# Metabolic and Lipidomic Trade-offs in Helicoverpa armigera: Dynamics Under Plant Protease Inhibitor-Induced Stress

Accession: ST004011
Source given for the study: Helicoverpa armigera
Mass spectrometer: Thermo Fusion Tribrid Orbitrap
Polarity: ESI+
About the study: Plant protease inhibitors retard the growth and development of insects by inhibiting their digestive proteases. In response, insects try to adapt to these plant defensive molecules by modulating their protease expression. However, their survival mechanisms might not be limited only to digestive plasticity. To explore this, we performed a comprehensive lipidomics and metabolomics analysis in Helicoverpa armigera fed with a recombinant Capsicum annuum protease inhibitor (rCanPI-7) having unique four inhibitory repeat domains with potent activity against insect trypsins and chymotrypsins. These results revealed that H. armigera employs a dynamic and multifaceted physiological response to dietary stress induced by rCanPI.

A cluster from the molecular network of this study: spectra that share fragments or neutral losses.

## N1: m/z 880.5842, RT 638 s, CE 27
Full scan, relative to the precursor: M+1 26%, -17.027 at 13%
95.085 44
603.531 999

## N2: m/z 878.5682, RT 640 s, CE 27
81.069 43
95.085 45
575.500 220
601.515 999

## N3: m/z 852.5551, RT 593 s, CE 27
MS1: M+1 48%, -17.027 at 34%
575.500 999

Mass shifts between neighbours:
N1 - N3: 28.029 (+C2H4)
N1 - N2: 2.016 (+H2)

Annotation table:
N3: Lipid: PI 34:2 (C43H79O13P, [M+NH4]+).
N1: C45H87NO13P+; most likely C45H83O13P as [M+NH4]+. No structure assigned. Likely class: Glycerophospholipids.
N2: C45H85NO13P+; most likely C45H81O13P as [M+NH4]+. No structure assigned. Likely class: Glycerophospholipids.
